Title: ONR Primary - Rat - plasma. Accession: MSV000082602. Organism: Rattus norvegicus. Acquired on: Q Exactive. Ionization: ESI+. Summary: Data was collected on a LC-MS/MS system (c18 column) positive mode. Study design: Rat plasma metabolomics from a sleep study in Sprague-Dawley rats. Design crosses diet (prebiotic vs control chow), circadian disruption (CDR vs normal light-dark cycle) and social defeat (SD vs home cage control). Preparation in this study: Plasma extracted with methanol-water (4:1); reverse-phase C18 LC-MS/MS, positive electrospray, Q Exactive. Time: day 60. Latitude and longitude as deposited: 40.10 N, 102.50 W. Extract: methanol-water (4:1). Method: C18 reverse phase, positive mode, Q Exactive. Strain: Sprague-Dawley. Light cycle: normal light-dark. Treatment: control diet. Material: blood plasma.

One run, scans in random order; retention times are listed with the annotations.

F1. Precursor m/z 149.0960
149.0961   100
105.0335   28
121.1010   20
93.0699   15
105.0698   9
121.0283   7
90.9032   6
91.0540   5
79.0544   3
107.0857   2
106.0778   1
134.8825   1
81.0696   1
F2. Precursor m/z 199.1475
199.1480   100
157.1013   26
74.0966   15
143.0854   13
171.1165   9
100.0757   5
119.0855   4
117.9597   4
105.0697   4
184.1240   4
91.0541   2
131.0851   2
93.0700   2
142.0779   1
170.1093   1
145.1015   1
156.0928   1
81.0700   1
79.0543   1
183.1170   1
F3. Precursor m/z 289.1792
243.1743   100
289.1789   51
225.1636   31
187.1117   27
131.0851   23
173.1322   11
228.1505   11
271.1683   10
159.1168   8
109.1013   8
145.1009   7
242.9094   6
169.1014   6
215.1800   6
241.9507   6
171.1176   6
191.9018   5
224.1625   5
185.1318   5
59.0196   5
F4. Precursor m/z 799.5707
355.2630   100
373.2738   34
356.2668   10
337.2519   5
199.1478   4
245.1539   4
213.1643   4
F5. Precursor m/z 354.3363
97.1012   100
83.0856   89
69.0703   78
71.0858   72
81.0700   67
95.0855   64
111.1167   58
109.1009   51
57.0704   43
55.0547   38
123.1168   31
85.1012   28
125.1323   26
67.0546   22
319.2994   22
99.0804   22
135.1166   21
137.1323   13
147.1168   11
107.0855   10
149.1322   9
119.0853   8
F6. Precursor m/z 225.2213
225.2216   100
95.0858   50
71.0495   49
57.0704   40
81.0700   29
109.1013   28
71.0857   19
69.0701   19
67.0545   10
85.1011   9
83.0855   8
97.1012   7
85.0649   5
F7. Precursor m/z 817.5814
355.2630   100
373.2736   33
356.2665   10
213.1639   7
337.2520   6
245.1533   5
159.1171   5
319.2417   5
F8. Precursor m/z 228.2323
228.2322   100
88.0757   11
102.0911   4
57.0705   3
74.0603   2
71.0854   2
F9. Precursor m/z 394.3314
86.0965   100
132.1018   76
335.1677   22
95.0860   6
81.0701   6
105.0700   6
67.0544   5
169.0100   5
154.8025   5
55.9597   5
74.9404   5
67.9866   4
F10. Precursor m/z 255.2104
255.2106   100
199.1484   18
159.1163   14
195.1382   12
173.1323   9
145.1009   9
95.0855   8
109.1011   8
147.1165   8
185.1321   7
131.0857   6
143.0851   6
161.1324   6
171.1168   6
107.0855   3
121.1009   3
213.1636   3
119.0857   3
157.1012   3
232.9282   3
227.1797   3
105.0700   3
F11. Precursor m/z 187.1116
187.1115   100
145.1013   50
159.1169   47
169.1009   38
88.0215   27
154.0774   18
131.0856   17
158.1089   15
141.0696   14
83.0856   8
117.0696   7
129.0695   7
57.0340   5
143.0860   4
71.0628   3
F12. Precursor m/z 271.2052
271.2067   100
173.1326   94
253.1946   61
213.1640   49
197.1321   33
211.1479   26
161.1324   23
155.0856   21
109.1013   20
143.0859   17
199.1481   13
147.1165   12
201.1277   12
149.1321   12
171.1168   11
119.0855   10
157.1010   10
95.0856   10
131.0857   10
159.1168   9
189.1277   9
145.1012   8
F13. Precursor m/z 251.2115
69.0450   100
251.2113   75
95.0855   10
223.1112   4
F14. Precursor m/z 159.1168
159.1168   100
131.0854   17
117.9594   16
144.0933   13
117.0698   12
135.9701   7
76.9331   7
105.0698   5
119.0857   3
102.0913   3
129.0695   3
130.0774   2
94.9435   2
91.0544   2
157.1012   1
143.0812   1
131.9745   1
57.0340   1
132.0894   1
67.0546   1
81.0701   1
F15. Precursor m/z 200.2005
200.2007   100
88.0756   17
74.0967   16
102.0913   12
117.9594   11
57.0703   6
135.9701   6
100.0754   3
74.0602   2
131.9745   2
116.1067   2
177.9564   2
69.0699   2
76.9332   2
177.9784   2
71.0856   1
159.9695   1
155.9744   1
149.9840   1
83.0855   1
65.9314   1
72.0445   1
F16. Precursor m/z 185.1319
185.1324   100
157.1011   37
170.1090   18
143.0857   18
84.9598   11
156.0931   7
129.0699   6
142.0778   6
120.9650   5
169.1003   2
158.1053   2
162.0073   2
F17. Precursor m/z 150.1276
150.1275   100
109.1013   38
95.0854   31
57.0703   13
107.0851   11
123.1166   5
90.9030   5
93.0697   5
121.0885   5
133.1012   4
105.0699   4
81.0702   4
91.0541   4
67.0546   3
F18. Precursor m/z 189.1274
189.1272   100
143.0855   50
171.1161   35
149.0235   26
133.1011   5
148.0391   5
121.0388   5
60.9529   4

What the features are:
F1 (149.0960): Composition C10H13O+; not identified further. Observed at 5.9 min.
Assigned peaks: 79.0544 C6H7+ loss of C4H6O | 81.0696 C6H9+ loss of C4H4O | 91.0540 C7H7+ loss of C3H6O | 93.0699 C7H9+ loss of C3H4O | 105.0335 C7H5O+ loss of C3H8 | 105.0698 C8H9+ loss of C2H4O | 107.0857 C8H11+ loss of C2H2O | 121.1010 C9H13+ loss of CO | 149.0961 C10H13O+ (precursor)
F2 (199.1475): Composition C15H19+; not identified further. Confidence 1.00. Observed at 4.9 min.
Assigned peaks: 79.0543 C6H7+ | 81.0700 C6H9+ | 91.0541 C7H7+ | 93.0700 C7H9+ | 105.0697 C8H9+ loss of C7H10 | 119.0855 C9H11+ loss of C6H8 | 131.0851 C10H11+ loss of C5H8 | 143.0854 C11H11+ loss of C4H8 | 145.1015 C11H13+ loss of C4H6 | 157.1013 C12H13+ loss of C3H6 | 171.1165 C13H15+ loss of C2H4 | 183.1170 C14H15+ loss of CH4 | 184.1240 C14H16+• | 199.1480 C15H19+ (precursor)
F3 (289.1792): Composition C18H25O3+; not identified further. Observed at 4.6 min.
Assigned peaks: 109.1013 C8H13+ | 131.0851 C10H11+ | 145.1009 C11H13+ | 159.1168 C12H15+ | 169.1014 C13H13+ | 171.1176 C13H15+ | 173.1322 C13H17+ | 185.1318 C14H17+ | 187.1117 C13H15O+ | 215.1800 C16H23+ loss of C2H2O3 | 225.1636 C17H21+ loss of CH2O2 + H2O | 228.1505 C16H20O+• | 243.1743 C17H23O+ loss of CH2O2 | 271.1683 C18H23O2+ loss of H2O | 289.1789 C18H25O3+ (precursor)
F4 (799.5707): Composition C48H79O9+; not identified further. Another ion of the same compound would help confirm this. Confidence 0.95. Observed at 5.0 min.
Assigned peaks: 199.1478 C15H19+ | 213.1643 C16H21+ | 245.1539 C16H21O2+ | 337.2519 C24H33O+ | 355.2630 C24H35O2+ | 373.2738 C24H37O3+
F5 (354.3363): Composition C22H44NO2+; not identified further. Observed at 6.6 min.
Assigned peaks: 55.0547 C4H7+ | 57.0704 C4H9+ | 67.0546 C5H7+ | 69.0703 C5H9+ | 71.0858 C5H11+ | 81.0700 C6H9+ | 83.0856 C6H11+ | 85.1012 C6H13+ | 95.0855 C7H11+ | 97.1012 C7H13+ | 99.0804 C6H11O+ | 107.0855 C8H11+ | 109.1009 C8H13+ | 111.1167 C8H15+ | 119.0853 C9H11+ | 123.1168 C9H15+ | 125.1323 C9H17+ | 135.1166 C10H15+ | 137.1323 C10H17+ | 147.1168 C11H15+ | 149.1322 C11H17+ | 319.2994 C22H39O+ loss of H2O + NH3
F6 (225.2213): Composition C15H29O+; not identified further. Confidence 1.00. Observed at 6.9 min.
Assigned peaks: 57.0704 C4H9+ | 67.0545 C5H7+ | 69.0701 C5H9+ | 71.0495 C4H7O+ | 71.0857 C5H11+ | 81.0700 C6H9+ | 83.0855 C6H11+ | 85.0649 C5H9O+ | 85.1011 C6H13+ | 95.0858 C7H11+ | 97.1012 C7H13+ | 109.1013 C8H13+ | 225.2216 C15H29O+ (precursor)
F7 (817.5814): Composition C48H81O10+; not identified further. Likely class: Steroids and steroid derivatives. Observed at 5.0 min.
Assigned peaks: 159.1171 C12H15+ | 213.1639 C16H21+ | 245.1533 C16H21O2+ | 319.2417 C24H31+ | 337.2520 C24H33O+ | 355.2630 C24H35O2+ | 373.2736 C24H37O3+
Ranked candidates for C24H40O5 [2M+H]+: cholic acid, CC(CCC(=O)O)C1CCC2C3C(O)CC4CC(O)CCC4(C)C3CC(O)C12C, p=0.30 | none of these, p=0.70
F8 (228.2323): [M+H]+ of C14H29NO: Tetradecanamide, CCCCCCCCCCCCCC(N)=O, or an isomer much like it. Observed at 6.8 min.
Assigned peaks: 57.0705 C4H9+ | 71.0854 C5H11+ | 74.0603 C3H8NO+ | 88.0757 C4H10NO+ | 102.0911 C5H12NO+ | 228.2322 C14H30NO+ (precursor)
Ranked candidates for C14H29NO [M+H]+: Tetradecanamide, CCCCCCCCCCCCCC(N)=O, p=0.91 | none of these, p=0.09
F9 (394.3314): FA 18:2 amide of leucine, C24H43NO3, [M+H]+ (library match). Observed at 7.9 min.
Assigned peaks: 81.0701 C6H9+ | 86.0965 C5H12N+ | 95.0860 C7H11+ | 132.1018 C6H14NO2+
F10 (255.2104): Composition C19H27+; not identified further. Confidence 1.00. Observed at 4.9 min.
Assigned peaks: 95.0855 C7H11+ | 105.0700 C8H9+ | 107.0855 C8H11+ | 109.1011 C8H13+ | 119.0857 C9H11+ | 121.1009 C9H13+ | 131.0857 C10H11+ | 143.0851 C11H11+ | 145.1009 C11H13+ | 147.1165 C11H15+ | 157.1012 C12H13+ loss of C7H14 | 159.1163 C12H15+ loss of C7H12 | 161.1324 C12H17+ loss of C7H10 | 171.1168 C13H15+ loss of C6H12 | 173.1323 C13H17+ loss of C6H10 | 185.1321 C14H17+ loss of C5H10 | 199.1484 C15H19+ loss of C4H8 | 213.1636 C16H21+ loss of C3H6 | 227.1797 C17H23+ loss of C2H4 | 255.2106 C19H27+ (precursor)
F11 (187.1116): Composition C13H15O+; not identified further. Observed at 4.5 min.
Assigned peaks: 57.0340 C3H5O+ | 83.0856 C6H11+ | 117.0696 C9H9+ loss of C4H6O | 129.0695 C10H9+ loss of C3H6O | 131.0856 C10H11+ loss of C3H4O | 141.0696 C11H9+ loss of C2H6O | 143.0860 C11H11+ loss of C2H4O | 145.1013 C11H13+ loss of C2H2O | 154.0774 C12H10+• | 158.1089 C12H14+• | 159.1169 C12H15+ loss of CO | 169.1009 C13H13+ loss of H2O | 187.1115 C13H15O+ (precursor)
F12 (271.2052): Composition C19H27O+; not identified further. Confidence 1.00. Observed at 4.6 min.
Assigned peaks: 95.0856 C7H11+ | 109.1013 C8H13+ | 119.0855 C9H11+ | 131.0857 C10H11+ | 143.0859 C11H11+ | 145.1012 C11H13+ | 147.1165 C11H15+ | 149.1321 C11H17+ | 155.0856 C12H11+ | 157.1010 C12H13+ | 159.1168 C12H15+ | 161.1324 C12H17+ | 171.1168 C13H15+ | 173.1326 C13H17+ loss of C6H10O | 189.1277 C13H17O+ loss of C6H10 | 197.1321 C15H17+ loss of C4H10O | 199.1481 C15H19+ loss of C4H8O | 201.1277 C14H17O+ loss of C5H10 | 211.1479 C16H19+ loss of C3H8O | 213.1640 C16H21+ loss of C3H6O | 253.1946 C19H25+ loss of H2O | 271.2067 C19H27O+ (precursor)
F13 (251.2115): Ion C15H27N2O+, likely [M+H]+ of C15H26N2O; structure open. Confidence 0.96. Observed at 4.4 min.
Assigned peaks: 69.0450 C3H5N2+ | 95.0855 C7H11+ | 251.2113 C15H27N2O+ (precursor)
Ranked candidates for C15H26N2O [M+H]+: 2-imidazol-1-ylcyclododecan-1-ol, OC1CCCCCCCCCCC1n1ccnc1, p=0.46 | 2-pyrazol-1-ylcyclododecan-1-ol, OC1CCCCCCCCCCC1n1cccn1, p=0.10 | 1-imidazol-1-yldodecan-1-one, CCCCCCCCCCCC(=O)n1ccnc1, p=0.03 | none of these, p=0.41
F14 (159.1168): Composition C12H15+; not identified further. Observed at 4.9 min.
Assigned peaks: 67.0546 C5H7+ loss of C7H8 | 81.0701 C6H9+ loss of C6H6 | 91.0544 C7H7+ loss of C5H8 | 105.0698 C8H9+ loss of C4H6 | 117.0698 C9H9+ loss of C3H6 | 119.0857 C9H11+ loss of C3H4 | 129.0695 C10H9+ loss of C2H6 | 130.0774 C10H10+• | 131.0854 C10H11+ loss of C2H4 | 144.0933 C11H12+• | 159.1168 C12H15+ (precursor)
F15 (200.2005): Ion C12H26NO+, likely [M+H]+ of C12H25NO; structure open. Likely class: Fatty Acyls. Confidence 0.99. Observed at 6.0 min.
Assigned peaks: 57.0703 C4H9+ | 69.0699 C5H9+ | 71.0856 C5H11+ | 72.0445 C3H6NO+ | 74.0602 C3H8NO+ | 74.0967 C4H12N+ | 83.0855 C6H11+ | 88.0756 C4H10NO+ | 100.0754 C5H10NO+ | 102.0913 C5H12NO+ loss of C7H14 | 116.1067 C6H14NO+ loss of C6H12 | 200.2007 C12H26NO+ (precursor)
Ranked candidates for C12H25NO [M+H]+: N,N-diethyloctanamide, CCCCCCCC(=O)N(CC)CC, p=0.09 | Dodecanamide, CCCCCCCCCCCC(N)=O, p=0.07 | none of these, p=0.84
F16 (185.1319): Composition C14H17+; not identified further. Observed at 4.9 min.
Assigned peaks: 129.0699 C10H9+ loss of C4H8 | 142.0778 C11H10+• | 143.0857 C11H11+ loss of C3H6 | 156.0931 C12H12+• | 157.1011 C12H13+ loss of C2H4 | 169.1003 C13H13+ loss of CH4 | 170.1090 C13H14+• | 185.1324 C14H17+ (precursor)
Ranked candidates: Chamazulene, CCc1ccc(C)c2ccc(C)c-2c1 as [M+H]+, p=0.30 | CC1=CC2=C(C)C3(CC3)C(C)C(O)C2=C1 as [M+H-H2O]+, p=0.04 | none of these, p=0.66
F17 (150.1276): Composition C10H16N+; not identified further. Observed at 4.8 min.
Assigned peaks: 57.0703 C4H9+ loss of C6H7N | 67.0546 C5H7+ loss of C5H9N | 81.0702 C6H9+ loss of C4H7N | 91.0541 C7H7+ loss of C3H9N | 93.0697 C7H9+ loss of C3H7N | 95.0854 C7H11+ loss of C3H5N | 105.0699 C8H9+ loss of C2H7N | 107.0851 C8H11+ loss of C2H5N | 109.1013 C8H13+ loss of C2H3N | 121.0885 C8H11N+• | 123.1166 C9H15+ loss of HCN | 133.1012 C10H13+ loss of NH3 | 150.1275 C10H16N+ (precursor)
F18 (189.1274): Composition C13H17O+; not identified further. Observed at 5.3 min.
Assigned peaks: 133.1011 C10H13+ loss of C3H4O | 143.0855 C11H11+ loss of C2H6O | 171.1161 C13H15+ loss of H2O | 189.1272 C13H17O+ (precursor)
